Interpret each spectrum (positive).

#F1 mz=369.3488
large [>25%] | 369.351 [C27H45+ (precursor)]
medium [5-25%] | 147.117 [C11H15+]; 161.132 [C12H17+]; 135.117 [C10H15+]; 109.101 [C8H13+]; 175.148 [C13H19+]; 149.132 [C11H17+]; 215.179 [C16H23+]; 243.210 [C18H27+]; 95.085 [C7H11+]; 259.241 [C19H31+]; 203.179 [C15H23+]; 189.163 [C14H21+]; 257.226 [C19H29+]; 287.273 [C21H35+ (C6H10 lost)]; 123.117 [C9H15+]
small [<5%] | 233.226 [C17H29+]; 121.101 [C9H13+]; 273.257 [C20H33+ (C7H12 lost)]; 163.148 [C12H19+]; 229.195 [C17H25+]; 133.101 [C10H13+]
Annotation: Ion formula C27H45+; adduct and structure open. Likely class: Steroids and steroid derivatives. Retention time: 27.6 min.

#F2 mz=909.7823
large [>25%] | 909.787 [C57H106NaO6+ (precursor)]
medium [5-25%] | 627.532; 605.549 [C39H73O4+]; 625.516 [C39H70NaO4+]; 603.535 [C39H71O4+]; 628.536
small [<5%] | 606.553; 653.548 [C41H74NaO4+]; 599.501; 577.519 [C37H69O4+]; 631.566 [C41H75O4+]; 626.520; 604.538; 265.252 [C18H33O+]; 95.085 [C7H11+]; 654.551; 632.568; 600.504; 109.101 [C8H13+]; 578.523; 97.101 [C7H13+]; 135.117 [C10H15+]
Annotation: Ion C57H106NaO6+, likely [M+Na]+ of C57H106O6; structure open. Likely class: Glycerolipids. Retention time: 28.3 min.

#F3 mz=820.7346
large [>25%] | 547.471 [C35H63O4+]; 523.471 [C33H63O4+]; 575.502 [C37H67O4+]; 549.487 [C35H65O4+]; 521.455 [C33H61O4+]
medium [5-25%] | 95.085 [C7H11+]; 109.101 [C8H13+]; 123.116 [C9H15+]; 211.205 [C14H27O+]; 263.236 [C18H31O+]; 239.236 [C16H31O+]; 577.518 [C37H69O4+]; 137.132 [C10H17+]; 97.101 [C7H13+]; 121.101 [C9H13+]; 135.117 [C10H15+]; 111.116 [C8H15+]; 237.221 [C16H29O+]
small [<5%] | 313.273 [C19H37O3+]; 265.252 [C18H33O+]; 603.533 [C39H71O4+]; 149.132
Annotation: Level 3: TG 48:2 | C51H94O6 | [M+NH4]+. Only the total of carbons and double bonds is known. Retention time: 27.0 min.

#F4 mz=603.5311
large [>25%] | 603.534 [C39H71O4+ (precursor)]; 95.085 [C7H11+]; 135.117 [C10H15+]; 121.101 [C9H13+]; 265.252 [C18H33O+]; 109.101 [C8H13+]; 97.101 [C7H13+]; 149.132 [C11H17+]
medium [5-25%] | 247.242 [C18H31+]; 111.117 [C8H15+]; 123.117 [C9H15+]; 107.085 [C8H11+]; 93.070 [C7H9+]; 163.148 [C12H19+]; 165.163 [C12H21+]; 137.132 [C10H17+]; 153.127 [C10H17O+]; 266.255; 139.111 [C9H15O+]
small [<5%] | 111.080 [C7H11O+]; 177.164 [C13H21+]; 339.289 [C21H39O3+]
Annotation: Ion formula C39H71O4+; adduct and structure open. Likely class: Glycerolipids. Retention time: 27.9 min.

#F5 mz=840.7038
large [>25%] | 545.455 [C35H61O4+]; 543.440 [C35H59O4+]; 599.502 [C39H67O4+]; 95.085 [C7H11+]; 337.273 [C21H37O3+]; 121.101 [C9H13+]; 547.471 [C35H63O4+]; 597.487 [C39H65O4+]; 109.101 [C8H13+]; 135.117 [C10H15+]; 123.117 [C9H15+]; 595.470 [C39H63O4+]; 107.085 [C8H11+]; 93.069 [C7H9+]; 161.132 [C12H17+]; 263.236 [C18H31O+]; 133.101 [C10H13+]; 569.456 [C37H61O4+]; 119.085 [C9H11+]
medium [5-25%] | 163.148 [C12H19+]; 775.541; 149.132 [C11H17+]
Annotation: Level 3: TG 50:6 | C53H90O6 | [M+NH4]+. Only the total of carbons and double bonds is known. Retention time: 25.7 min.

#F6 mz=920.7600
large [>25%] | 623.502 [C41H67O4+]; 95.085 [C7H11+]; 625.518 [C41H69O4+]; 121.101 [C9H13+]; 597.487 [C39H65O4+]; 599.502 [C39H67O4+]; 573.487 [C37H65O4+]; 135.117 [C10H15+]; 109.101 [C8H13+]; 93.069 [C7H9+]; 107.085 [C8H11+]; 649.518 [C43H69O4+]; 133.101 [C10H13+]; 263.236 [C18H31O+]; 119.085 [C9H11+]; 91.054 [C7H7+]; 123.117 [C9H15+]; 161.132 [C12H17+]; 337.273 [C21H37O3+]
medium [5-25%] | 149.132 [C11H17+]; 131.085 [C10H11+]; 105.070 [C8H9+]
Annotation: Lipid: TG 56:8 (C59H98O6, [M+NH4]+). Only the total of carbons and double bonds is known. Retention time: 26.4 min.

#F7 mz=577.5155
large [>25%] | 577.518 [C37H69O4+ (precursor)]; 95.085 [C7H11+]; 109.101 [C8H13+]; 97.101 [C7H13+]; 121.101 [C9H13+]
medium [5-25%] | 135.117 [C10H15+]; 265.252 [C18H33O+]; 123.117 [C9H15+]; 239.236 [C16H31O+]; 149.132 [C11H17+]; 111.116 [C8H15+]; 247.242 [C18H31+]; 137.132 [C10H17+]; 107.085 [C8H11+]; 151.148 [C11H19+]; 93.069 [C7H9+]; 165.163 [C12H21+]; 163.148 [C12H19+]
small [<5%] | 125.132 [C9H17+]; 221.226 [C16H29+]; 153.127 [C10H17O+]; 139.112 [C9H15O+]
Annotation: Ion formula C37H69O4+; adduct and structure open. Likely class: Glycerolipids. Retention time: 27.9 min.

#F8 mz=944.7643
large [>25%] | 599.503 [C39H67O4+]; 647.503 [C43H67O4+]; 95.085 [C7H11+]; 337.273 [C21H37O3+]; 133.101 [C10H13+]; 119.085 [C9H11+]; 91.054 [C7H7+]; 109.101 [C8H13+]; 263.236 [C18H31O+]; 121.101 [C9H13+]; 93.069 [C7H9+]; 105.069 [C8H9+]
medium [5-25%] | 623.502 [C41H67O4+]; 123.117 [C9H15+]; 131.085 [C10H11+]; 107.085 [C8H11+]; 135.117 [C10H15+]; 203.179 [C15H23+]; 147.117 [C11H15+]; 161.132 [C12H17+]; 145.101 [C11H13+]; 175.148 [C13H19+]
Annotation: Lipid: TG 58:10 (C61H98O6, [M+NH4]+). Retention time: 26.3 min.

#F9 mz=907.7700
large [>25%] | 907.770 [C57H104NaO6+ (precursor)]
medium [5-25%] | 625.516; 603.534 [C39H71O4+]; 623.499 [C39H68NaO4+]; 601.518; 627.531; 605.549
small [<5%] | 651.531 [C41H72NaO4+]; 265.252 [C18H33O+]; 626.521; 95.085 [C7H11+]; 604.537; 629.547; 109.101 [C8H13+]; 624.504; 135.117 [C10H15+]; 577.516; 597.484; 599.500; 121.101 [C9H13+]; 606.552; 123.117 [C9H15+]
Annotation: Ion C57H104NaO6+, likely [M+Na]+ of C57H104O6; structure open. Likely class: Glycerolipids. Retention time: 28.0 min.

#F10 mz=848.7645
large [>25%] | 575.501 [C37H67O4+]; 551.502 [C35H67O4+]
medium [5-25%] | 549.487 [C35H65O4+]; 577.517 [C37H69O4+]; 95.085 [C7H11+]; 239.236 [C16H31O+]; 109.101 [C8H13+]; 123.116 [C9H15+]; 263.236 [C18H31O+]; 313.272 [C19H37O3+]
small [<5%] | 137.132 [C10H17+]; 97.101 [C7H13+]; 135.116 [C10H15+]; 121.101; 603.534; 265.252; 237.220; 245.226; 149.132; 151.148
Annotation: [M+NH4]+ of TG 50:2, C53H98O6 (rule-based lipid annotation). Sum composition; the individual chains are not resolved. Retention time: 27.6 min.

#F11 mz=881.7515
large [>25%] | 881.755 [C55H102NaO6+ (precursor)]
medium [5-25%] | 577.518 [C37H69O4+]; 599.500; 625.515 [C39H70NaO4+]; 603.534 [C39H71O4+]
small [<5%] | 578.522; 600.504; 265.252 [C18H33O+]; 626.518; 604.536; 95.085 [C7H11+]; 579.530 [C35H72NaO4+]; 239.237 [C16H31O+]; 109.101 [C8H13+]; 597.484 [C37H66NaO4+]; 135.117; 121.101; 580.528; 575.503; 247.242; 97.101; 123.117
Annotation: Ion C55H102NaO6+, likely [M+Na]+ of C55H102O6; structure open. Likely class: Glycerolipids. Retention time: 28.0 min.

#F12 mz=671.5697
large [>25%] | 303.229 [C18H32NaO2+]; 671.572 [C45H76NaO2+ (precursor)]
medium [5-25%] | 369.351 [C27H45+]; 161.132 [C12H17+]; 147.117
small [<5%] | 175.148; 149.132; 135.117; 109.101; 95.085; 121.101 [C9H13+]
Annotation: C45H76O2, [M+Na]+: CE 18:2 or an isomer (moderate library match). Double-bond position and branching are not determined. Belongs to cholesteryl ester. Retention time: 28.1 min.

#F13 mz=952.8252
large [>25%] | 653.549 [C43H73O4+]; 603.534 [C39H71O4+]; 95.085 [C7H11+]; 679.564 [C45H75O4+]; 121.101 [C9H13+]; 265.252 [C18H33O+]; 577.518 [C37H69O4+]; 109.101 [C8H13+]; 135.117 [C10H15+]
medium [5-25%] | 339.289 [C21H39O3+]; 655.566 [C43H75O4+]; 315.267 [C22H35O+]; 575.501 [C37H67O4+]; 133.101 [C10H13+]; 93.069 [C7H9+]; 91.054 [C7H7+]; 107.085 [C8H11+]; 119.085 [C9H11+]; 123.117 [C9H15+]; 149.132 [C11H17+]; 131.085 [C10H11+]; 105.069 [C8H9+]
Annotation: Level 3: TG 58:6 | C61H106O6 | [M+NH4]+. Retention time: 27.7 min.

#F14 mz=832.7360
large [>25%] | 535.472 [C34H63O4+]; 561.487 [C36H65O4+]; 573.487 [C37H65O4+]
medium [5-25%] | 95.085 [C7H11+]; 547.471 [C35H63O4+]; 587.503 [C38H67O4+]; 559.471 [C36H63O4+]; 109.101 [C8H13+]; 575.503 [C37H67O4+]; 123.117 [C9H15+]; 121.101 [C9H13+]; 533.456 [C34H61O4+]; 263.236 [C18H31O+]; 135.117 [C10H15+]; 237.221 [C16H29O+]; 97.101 [C7H13+]; 601.519 [C39H69O4+]; 149.132 [C11H17+]; 137.132 [C10H17+]; 225.221 [C15H29O+]
small [<5%] | 107.085 [C8H11+]; 93.069 [C7H9+]
Annotation: Lipid: TG 49:3 (C52H94O6, [M+NH4]+). Only the total of carbons and double bonds is known. Retention time: 26.8 min.

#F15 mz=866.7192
large [>25%] | 849.677; 571.470 [C37H63O4+]
medium [5-25%] | 573.466; 595.470 [C39H63O4+]; 569.473; 597.470; 831.699; 599.499 [C39H67O4+]
small [<5%] | 545.547; 567.467; 575.580; 337.256
Annotation: triacylglycerol; TG 52:7; C55H92O6; [M+NH4]+. Only the total of carbons and double bonds is known. Retention time: 25.8 min.

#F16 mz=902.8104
large [>25%] | 603.533 [C39H71O4+]
medium [5-25%] | 265.252 [C18H33O+]; 605.546 [C39H73O4+]; 601.519 [C39H69O4+]; 95.085 [C7H11+]; 109.101 [C8H13+]; 135.117 [C10H15+]; 121.101 [C9H13+]; 602.519; 629.547 [C41H73O4+]; 247.242 [C18H31+]; 97.101 [C7H13+]
small [<5%] | 123.117 [C9H15+]; 149.132 [C11H17+]; 604.535; 111.117; 577.520; 339.290; 263.237; 575.502; 93.069; 137.132
Annotation: [M+NH4]+ of TG 54:3, C57H104O6 (rule-based lipid annotation). Only the total of carbons and double bonds is known. Retention time: 29.0 min.

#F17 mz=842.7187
large [>25%] | 545.456 [C35H61O4+]; 571.471 [C37H63O4+]; 599.502 [C39H67O4+]; 547.471 [C35H63O4+]
medium [5-25%] | 95.085 [C7H11+]; 121.101 [C9H13+]; 135.117 [C10H15+]; 109.101 [C8H13+]; 573.487 [C37H65O4+]; 263.236 [C18H31O+]; 123.117 [C9H15+]; 546.459; 237.221 [C16H29O+]; 149.132 [C11H17+]; 261.221 [C18H29O+]; 93.069 [C7H9+]; 107.085 [C8H11+]; 97.101 [C7H13+]; 209.190 [C14H25O+]; 572.474; 137.132 [C10H17+]; 133.101 [C10H13+]
Annotation: triacylglycerol; TG 50:5; C53H92O6; [M+NH4]+. Sum composition; the individual chains are not resolved. Retention time: 26.0 min.

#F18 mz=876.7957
large [>25%] | 577.517 [C37H69O4+]; 603.533 [C39H71O4+]
medium [5-25%] | 265.252 [C18H33O+]; 95.085 [C7H11+]; 109.101 [C8H13+]; 135.117 [C10H15+]; 239.236 [C16H31O+]; 121.101 [C9H13+]
small [<5%] | 247.242 [C18H31+]; 97.101 [C7H13+]; 579.525; 576.508; 123.117; 578.522; 149.132; 602.520; 575.503; 339.289; 111.116; 313.273
Annotation: triacylglycerol; TG 52:2; C55H102O6; [M+NH4]+. Sum composition; the individual chains are not resolved. Retention time: 29.3 min.

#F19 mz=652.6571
large [>25%] | 634.648 [C42H84NO2+ (H2O lost)]; 284.294 [C18H38NO+]
medium [5-25%] | 266.284 [C18H36N+]; 368.388 [C24H50NO+]; 302.305 [C18H40NO2+]; 616.638 [C42H82NO+ (2 H2O lost)]
Annotation: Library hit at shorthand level: Cer 42:0;O2 | C42H85NO3 | [M+H]+. Sum composition; the individual chains are not resolved. Belongs to ceramide. Retention time: 25.5 min.

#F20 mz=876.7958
large [>25%] | 577.518 [C37H69O4+]; 603.533 [C39H71O4+]
medium [5-25%] | 265.252 [C18H33O+]; 95.085 [C7H11+]; 109.101 [C8H13+]; 135.117 [C10H15+]; 121.101 [C9H13+]; 239.236 [C16H31O+]; 247.242 [C18H31+]; 579.524; 97.101 [C7H13+]
small [<5%] | 576.507; 123.117 [C9H15+]; 149.132 [C11H17+]; 578.521; 602.519; 575.504; 111.117; 339.289; 137.132; 313.273
Annotation: [M+NH4]+ of TG 52:2, C55H102O6 (rule-based lipid annotation). Only the total of carbons and double bonds is known. Retention time: 28.9 min.

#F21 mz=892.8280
large [>25%] | 593.549 [C38H73O4+]; 591.533 [C38H71O4+]; 605.549 [C39H73O4+]; 619.564 [C40H75O4+]; 95.085 [C7H11+]
medium [5-25%] | 577.518 [C37H69O4+]; 109.101 [C8H13+]; 265.252 [C18H33O+]; 97.101 [C7H13+]; 579.533 [C37H71O4+]; 123.117 [C9H15+]; 135.117 [C10H15+]; 111.116 [C8H15+]; 121.101 [C9H13+]; 565.518 [C36H69O4+]; 267.268 [C18H35O+]; 253.252 [C17H33O+]; 137.132 [C10H17+]
small [<5%] | 247.242 [C18H31+]; 239.236; 149.132; 607.563
Annotation: Level 3: TG 53:1 | C56H106O6 | [M+NH4]+. Sum composition; the individual chains are not resolved. Retention time: 28.6 min.

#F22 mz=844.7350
large [>25%] | 573.487 [C37H65O4+]; 547.471 [C35H63O4+]
medium [5-25%] | 237.221 [C16H29O+]; 95.085 [C7H11+]; 135.117 [C10H15+]; 121.101 [C9H13+]; 109.101 [C8H13+]; 263.236 [C18H31O+]; 123.117 [C9H15+]; 545.455 [C35H61O4+]; 219.210 [C16H27+]; 149.132 [C11H17+]; 601.518 [C39H69O4+]; 137.132 [C10H17+]; 311.257 [C19H35O3+]
small [<5%] | 97.101 [C7H13+]; 107.085; 93.069; 111.116; 163.148; 245.226; 175.148
Annotation: triacylglycerol; TG 50:4; C53H94O6; [M+NH4]+. Only the total of carbons and double bonds is known. Retention time: 26.4 min.

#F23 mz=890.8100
large [>25%] | 591.533 [C38H71O4+]; 603.534 [C39H71O4+]
medium [5-25%] | 265.252 [C18H33O+]; 95.085 [C7H11+]; 109.101 [C8H13+]; 617.549 [C40H73O4+]; 97.101 [C7H13+]; 577.518 [C37H69O4+]; 135.117 [C10H15+]
small [<5%] | 121.101 [C9H13+]; 123.117 [C9H15+]; 247.242 [C18H31+]; 111.117; 149.132; 137.132; 339.289
Annotation: Level 3: TG 53:2 | C56H104O6 | [M+NH4]+. Retention time: 28.0 min.

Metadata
Organism: Homo sapiens
Instrument: LTQ Velos ETD
Method: LC-MS/MS lipidomics, positive mode
Material: blood plasma
Clinical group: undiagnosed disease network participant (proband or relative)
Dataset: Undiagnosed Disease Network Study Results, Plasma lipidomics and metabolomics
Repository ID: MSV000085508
